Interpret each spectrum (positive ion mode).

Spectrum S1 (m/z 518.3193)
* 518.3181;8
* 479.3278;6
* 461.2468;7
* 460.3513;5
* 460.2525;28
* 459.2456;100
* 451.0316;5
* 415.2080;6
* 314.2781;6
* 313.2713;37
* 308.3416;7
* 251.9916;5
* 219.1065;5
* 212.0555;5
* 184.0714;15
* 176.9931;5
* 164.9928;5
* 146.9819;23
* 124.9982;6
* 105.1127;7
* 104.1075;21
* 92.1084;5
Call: [M+Na]+ of LPC 16:0, C24H50NO7P. RT = 522 s.
Peak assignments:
- 104.1075 = C5H14NO+
- 146.9819 = C2H5NaO4P+
- 313.2713 = C19H37O3+
- 459.2456 = C21H41NaO7P+ loss of C3H9N
- 518.3181 = C24H50NNaO7P+ (precursor)

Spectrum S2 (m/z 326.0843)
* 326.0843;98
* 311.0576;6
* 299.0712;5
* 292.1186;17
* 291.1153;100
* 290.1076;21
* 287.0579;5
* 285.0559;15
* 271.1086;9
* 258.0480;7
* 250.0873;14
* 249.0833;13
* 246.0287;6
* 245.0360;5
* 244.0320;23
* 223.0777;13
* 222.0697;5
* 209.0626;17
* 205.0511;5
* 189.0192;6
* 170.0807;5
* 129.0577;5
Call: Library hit: Midazolam; C18H13ClFN3; [M+H]+; Cc1ncc2n1-c1ccc(Cl)cc1C(c1ccccc1F)=NC2. RT = 303 s.
Peak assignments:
- 205.0511 = C11H10ClN2+
- 222.0697 = C15H9FN+
- 244.0320 = C14H8ClFN+ loss of C4H6N2
- 249.0833 = C16H10FN2+ loss of C2H4ClN
- 258.0480 = C15H10ClFN+ loss of C3H4N2
- 285.0559 = C16H11ClFN2+ loss of C2H3N
- 290.1076 = C18H13FN3+ loss of HCl
- 299.0712 = C17H13ClFN2+ loss of HCN
- 326.0843 = C18H14ClFN3+ (precursor)

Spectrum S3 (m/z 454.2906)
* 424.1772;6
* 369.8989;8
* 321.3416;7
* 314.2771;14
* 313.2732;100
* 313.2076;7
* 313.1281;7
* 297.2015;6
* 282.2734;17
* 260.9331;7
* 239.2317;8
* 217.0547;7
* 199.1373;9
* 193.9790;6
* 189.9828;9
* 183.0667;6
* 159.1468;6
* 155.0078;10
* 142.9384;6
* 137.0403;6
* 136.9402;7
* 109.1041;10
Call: LPE 16:0, C21H44NO7P, [M+H]+; lysophosphatidylethanolamine by its class-specific fragments. RT = 518 s.
Peak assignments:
- 313.2732 = C19H37O3+

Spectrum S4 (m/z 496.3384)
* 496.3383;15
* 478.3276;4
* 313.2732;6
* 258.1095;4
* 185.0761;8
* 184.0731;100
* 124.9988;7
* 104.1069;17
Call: Lipid: LPC 16:0 (C24H50NO7P, [M+H]+). RT = 521 s.
Peak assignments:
- 104.1069 = C5H14NO+
- 124.9988 = C2H6O4P+
- 184.0731 = C5H15NO4P+
- 313.2732 = C19H37O3+
- 478.3276 = C24H49NO6P+ loss of H2O
- 496.3383 = C24H51NO7P+ (precursor)

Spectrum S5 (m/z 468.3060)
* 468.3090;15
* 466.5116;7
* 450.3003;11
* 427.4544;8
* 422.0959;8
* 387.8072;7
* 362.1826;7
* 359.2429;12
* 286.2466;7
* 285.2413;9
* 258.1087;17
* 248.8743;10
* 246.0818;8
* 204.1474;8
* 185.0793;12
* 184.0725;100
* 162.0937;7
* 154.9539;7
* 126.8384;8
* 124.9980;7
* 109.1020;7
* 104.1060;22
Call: Fragments are those of a lysophosphatidylcholine. Mass fits LPC 14:0, C22H46NO7P, as [M+H]+. RT = 476 s.
Peak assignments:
- 104.1060 = C5H14NO+
- 109.1020 = C8H13+
- 184.0725 = C5H15NO4P+
- 185.0793 = C9H13O4+
- 258.1087 = C8H21NO6P+
- 285.2413 = C17H33O3+
- 450.3003 = C22H45NO6P+ loss of H2O
- 468.3090 = C22H47NO7P+ (precursor)

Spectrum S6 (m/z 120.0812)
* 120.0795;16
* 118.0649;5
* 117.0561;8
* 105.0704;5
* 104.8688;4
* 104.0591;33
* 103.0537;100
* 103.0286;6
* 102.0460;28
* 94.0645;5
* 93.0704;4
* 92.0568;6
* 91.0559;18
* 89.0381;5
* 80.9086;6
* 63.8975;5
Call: Ion formula C8H10N+; adduct and structure open. RT = 32 s.
Peak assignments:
- 89.0381 = C7H5+ loss of CH5N
- 93.0704 = C7H9+ loss of HCN
- 94.0645 = C6H8N+ loss of C2H2
- 103.0537 = C8H7+ loss of NH3
- 120.0795 = C8H10N+ (precursor)

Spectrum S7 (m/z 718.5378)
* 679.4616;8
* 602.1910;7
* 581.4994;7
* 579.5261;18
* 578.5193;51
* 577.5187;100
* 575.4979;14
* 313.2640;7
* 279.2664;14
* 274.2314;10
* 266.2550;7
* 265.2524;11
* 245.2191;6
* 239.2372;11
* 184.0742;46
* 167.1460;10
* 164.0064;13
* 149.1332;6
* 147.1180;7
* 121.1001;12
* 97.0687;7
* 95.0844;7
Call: Ion formula C39H77NO8P+; adduct and structure open. RT = 817 s.
Peak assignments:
- 95.0844 = C7H11+
- 121.1001 = C9H13+
- 149.1332 = C11H17+
- 239.2372 = C16H31O+
- 265.2524 = C18H33O+
- 279.2664 = C19H35O+
- 577.5187 = C37H69O4+

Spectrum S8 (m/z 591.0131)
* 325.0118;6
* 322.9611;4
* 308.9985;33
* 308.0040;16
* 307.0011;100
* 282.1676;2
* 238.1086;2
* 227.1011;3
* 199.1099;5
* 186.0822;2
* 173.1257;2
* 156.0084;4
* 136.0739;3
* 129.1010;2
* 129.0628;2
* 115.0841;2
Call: Ion formula C20H18Cl2N8NaO4S2+; adduct and structure open. RT = 208 s

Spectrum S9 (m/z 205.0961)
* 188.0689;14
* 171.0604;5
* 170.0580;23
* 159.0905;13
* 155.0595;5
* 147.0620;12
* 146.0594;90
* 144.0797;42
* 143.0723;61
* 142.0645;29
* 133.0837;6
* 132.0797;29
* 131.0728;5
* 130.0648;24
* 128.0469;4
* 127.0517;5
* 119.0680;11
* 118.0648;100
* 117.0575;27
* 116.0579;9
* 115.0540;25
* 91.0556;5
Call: [M+H]+, C11H12N2O2, NC(Cc1c[nH]c2ccccc12)C(=O)O, Tryptophan [level 2]. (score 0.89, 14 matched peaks). RT = 42 s.
Peak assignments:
- 115.0540 = C9H7+ loss of C2H6N2O2
- 118.0648 = C8H8N+ loss of C3H5NO2
- 130.0648 = C9H8N+ indolylmethyl (quinolinium)
- 132.0797 = C9H10N+ loss of C2H3NO2
- 142.0645 = C10H8N+ loss of CH5NO2
- 144.0797 = C10H10N+ loss of CH3NO2
- 146.0594 = C9H8NO+ loss of C2H5NO
- 159.0905 = C10H11N2+ tryptophan immonium
- 188.0689 = C11H10NO2+ loss of NH3

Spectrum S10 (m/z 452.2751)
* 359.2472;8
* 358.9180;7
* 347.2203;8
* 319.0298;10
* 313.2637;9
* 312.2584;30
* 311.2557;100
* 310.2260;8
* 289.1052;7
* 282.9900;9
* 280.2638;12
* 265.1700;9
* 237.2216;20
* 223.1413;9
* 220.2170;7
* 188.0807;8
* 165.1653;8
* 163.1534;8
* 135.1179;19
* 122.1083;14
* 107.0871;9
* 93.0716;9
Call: LPE 16:1, C21H42NO7P, [M+H]+; lysophosphatidylethanolamine by its class-specific fragments. RT = 481 s.
Peak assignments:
- 237.2216 = C16H29O+
- 280.2638 = C18H34NO+
- 311.2557 = C19H35O3+
- 347.2203 = C21H31O4+

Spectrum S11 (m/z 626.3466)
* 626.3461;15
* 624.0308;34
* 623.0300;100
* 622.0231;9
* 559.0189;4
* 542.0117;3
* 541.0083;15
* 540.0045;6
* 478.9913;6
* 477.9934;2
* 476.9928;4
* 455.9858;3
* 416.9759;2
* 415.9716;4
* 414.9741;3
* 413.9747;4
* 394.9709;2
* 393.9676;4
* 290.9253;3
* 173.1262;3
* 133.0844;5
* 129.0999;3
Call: Unknown. RT = 304 s

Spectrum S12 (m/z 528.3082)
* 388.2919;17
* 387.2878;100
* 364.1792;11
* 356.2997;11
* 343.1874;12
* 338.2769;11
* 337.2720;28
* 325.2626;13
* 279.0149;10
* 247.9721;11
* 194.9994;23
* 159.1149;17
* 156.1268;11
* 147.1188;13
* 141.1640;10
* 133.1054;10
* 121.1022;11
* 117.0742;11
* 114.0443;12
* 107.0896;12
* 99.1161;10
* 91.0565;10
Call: LPE 22:5, C27H46NO7P, [M+H]+; lysophosphatidylethanolamine by its class-specific fragments. The chain is known only by its carbons and double bonds. RT = 515 s.
Peak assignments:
- 99.1161 = C7H15+
- 141.1640 = C10H21+
- 337.2720 = C21H37O3+
- 343.1874 = C14H32O7P+
- 387.2878 = C25H39O3+

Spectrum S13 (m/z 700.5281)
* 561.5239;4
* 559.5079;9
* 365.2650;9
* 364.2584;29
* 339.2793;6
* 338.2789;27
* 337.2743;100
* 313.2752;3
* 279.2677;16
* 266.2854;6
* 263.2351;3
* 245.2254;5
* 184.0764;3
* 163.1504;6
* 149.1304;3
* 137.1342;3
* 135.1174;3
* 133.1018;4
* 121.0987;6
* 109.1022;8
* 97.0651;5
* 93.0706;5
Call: Likely formula C39H74NO7P ([M+H]+, ion C39H75NO7P+). RT = 806 s.
Peak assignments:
- 93.0706 = C7H9+
- 97.0651 = C6H9O+
- 109.1022 = C8H13+
- 133.1018 = C10H13+
- 245.2254 = C18H29+
- 266.2854 = C18H36N+
- 279.2677 = C19H35O+
- 337.2743 = C21H37O3+
- 364.2584 = C18H39NO4P+
- 365.2650 = C22H37O4+
- 559.5079 = C37H67O3+

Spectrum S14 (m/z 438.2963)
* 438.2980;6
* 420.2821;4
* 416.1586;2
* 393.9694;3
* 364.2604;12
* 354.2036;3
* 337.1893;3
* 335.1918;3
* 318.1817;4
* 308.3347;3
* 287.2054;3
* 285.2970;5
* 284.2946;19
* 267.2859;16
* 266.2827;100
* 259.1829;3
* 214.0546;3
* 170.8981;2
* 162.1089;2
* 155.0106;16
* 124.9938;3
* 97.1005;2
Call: Likely formula C21H44NO6P ([M+H]+, ion C21H45NO6P+). RT = 534 s.
Peak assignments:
- 155.0106 = C3H8O5P+
- 266.2827 = C18H36N+
- 284.2946 = C18H38NO+
- 364.2604 = C18H39NO4P+ loss of C3H6O2
- 438.2980 = C21H45NO6P+ (precursor)

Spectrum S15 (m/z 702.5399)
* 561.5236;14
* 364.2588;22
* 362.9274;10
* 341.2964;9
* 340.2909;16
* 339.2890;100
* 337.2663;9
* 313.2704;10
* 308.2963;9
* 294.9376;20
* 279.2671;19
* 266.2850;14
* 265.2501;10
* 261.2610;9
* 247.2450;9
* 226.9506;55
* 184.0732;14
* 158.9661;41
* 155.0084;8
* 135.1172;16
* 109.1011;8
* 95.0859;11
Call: Ion formula C39H77NO7P+; adduct and structure open. RT = 973 s.
Peak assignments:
- 95.0859 = C7H11+
- 109.1011 = C8H13+
- 135.1172 = C10H15+
- 184.0732 = C5H15NO4P+
- 265.2501 = C18H33O+
- 266.2850 = C18H36N+
- 279.2671 = C19H35O+
- 308.2963 = C20H38NO+
- 313.2704 = C19H37O3+
- 339.2890 = C21H39O3+
- 364.2588 = C18H39NO4P+
- 561.5236 = C37H69O3+

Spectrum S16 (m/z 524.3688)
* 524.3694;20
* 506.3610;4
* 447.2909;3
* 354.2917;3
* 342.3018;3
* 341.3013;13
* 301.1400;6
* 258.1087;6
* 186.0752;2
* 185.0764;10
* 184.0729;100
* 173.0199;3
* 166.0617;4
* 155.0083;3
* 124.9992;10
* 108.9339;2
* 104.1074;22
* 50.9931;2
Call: Fragments are those of a lysophosphatidylcholine. Mass fits LPC 18:0, C26H54NO7P, as [M+H]+. RT = 567 s.
Peak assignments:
- 104.1074 = C5H14NO+
- 124.9992 = C2H6O4P+
- 184.0729 = C5H15NO4P+
- 258.1087 = C8H21NO6P+
- 301.1400 = C11H26O7P+
- 341.3013 = C21H41O3+
- 506.3610 = C26H53NO6P+ loss of H2O
- 524.3694 = C26H55NO7P+ (precursor)

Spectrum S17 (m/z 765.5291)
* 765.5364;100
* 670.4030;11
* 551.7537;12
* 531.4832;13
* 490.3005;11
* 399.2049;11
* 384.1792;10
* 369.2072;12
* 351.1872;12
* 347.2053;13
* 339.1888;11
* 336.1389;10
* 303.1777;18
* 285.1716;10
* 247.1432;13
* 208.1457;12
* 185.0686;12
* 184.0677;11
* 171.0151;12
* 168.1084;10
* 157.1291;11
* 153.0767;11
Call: Unknown. RT = 623 s

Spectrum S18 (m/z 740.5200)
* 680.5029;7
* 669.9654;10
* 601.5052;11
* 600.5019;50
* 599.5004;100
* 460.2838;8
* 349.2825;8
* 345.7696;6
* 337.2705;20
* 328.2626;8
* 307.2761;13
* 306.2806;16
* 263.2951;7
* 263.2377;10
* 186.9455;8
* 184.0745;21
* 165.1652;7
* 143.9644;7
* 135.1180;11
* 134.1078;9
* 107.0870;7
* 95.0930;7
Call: Ion formula C41H75NO8P+; adduct and structure open. RT = 778 s.
Peak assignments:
- 184.0745 = C12H10NO+
- 263.2377 = C18H31O+
- 306.2806 = C20H36NO+
- 328.2626 = C22H34NO+
- 337.2705 = C21H37O3+
- 460.2838 = C23H43NO6P+
- 599.5004 = C39H67O4+
- 680.5029 = C39H71NO6P+ loss of C2H4O2

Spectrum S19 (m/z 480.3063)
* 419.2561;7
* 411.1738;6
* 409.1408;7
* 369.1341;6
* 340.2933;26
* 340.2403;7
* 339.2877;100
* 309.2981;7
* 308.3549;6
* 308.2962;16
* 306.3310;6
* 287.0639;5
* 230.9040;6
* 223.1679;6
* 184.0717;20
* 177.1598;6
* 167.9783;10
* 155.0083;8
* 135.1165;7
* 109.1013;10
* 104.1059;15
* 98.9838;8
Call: Ion formula C23H47NO7P+; adduct and structure open. RT = 532 s.
Peak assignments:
- 98.9838 = H4O4P+
- 104.1059 = C5H14NO+
- 109.1013 = C8H13+
- 135.1165 = C10H15+
- 184.0717 = C5H15NO4P+
- 223.1679 = C14H23O2+
- 308.2962 = C20H38NO+
- 339.2877 = C21H39O3+
- 419.2561 = C21H40O6P+ loss of C2H7NO

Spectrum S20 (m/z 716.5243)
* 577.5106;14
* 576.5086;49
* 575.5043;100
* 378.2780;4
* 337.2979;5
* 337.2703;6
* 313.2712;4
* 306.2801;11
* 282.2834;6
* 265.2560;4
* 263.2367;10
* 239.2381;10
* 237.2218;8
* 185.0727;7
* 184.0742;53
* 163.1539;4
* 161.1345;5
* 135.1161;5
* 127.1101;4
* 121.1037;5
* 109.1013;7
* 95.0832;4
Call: Ion formula C39H75NO8P+; adduct and structure open. RT = 792 s.
Peak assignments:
- 109.1013 = C8H13+
- 135.1161 = C10H15+
- 237.2218 = C16H29O+
- 239.2381 = C16H31O+
- 263.2367 = C18H31O+
- 306.2801 = C20H36NO+
- 337.2703 = C21H37O3+
- 575.5043 = C37H67O4+

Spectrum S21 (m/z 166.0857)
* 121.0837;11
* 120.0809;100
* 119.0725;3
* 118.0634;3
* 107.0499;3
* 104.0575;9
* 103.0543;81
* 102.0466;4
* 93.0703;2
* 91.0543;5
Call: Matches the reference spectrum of Phenylalanine. Formula C9H11NO2, ion [M+H]+, structure C(N)(Cc1ccccc1)C(=O)O. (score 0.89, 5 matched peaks). RT = 33 s.
Peak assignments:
- 91.0543 = C7H7+ benzyl/tropylium
- 93.0703 = C7H9+ loss of C2H3NO2
- 103.0543 = C8H7+ loss of CH5NO2
- 107.0499 = C7H7O+ loss of C2H5NO
- 120.0809 = C8H10N+ phenylalanine immonium

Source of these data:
Organism or sample type: Homo sapiens
MS platform: maXis
Preparation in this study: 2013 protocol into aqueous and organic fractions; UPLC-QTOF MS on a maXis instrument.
Method: aqueous extract, maXis
Material: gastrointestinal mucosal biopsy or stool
Title: Human dataset
Keywords: Human, Gastrointestinal tract
Repository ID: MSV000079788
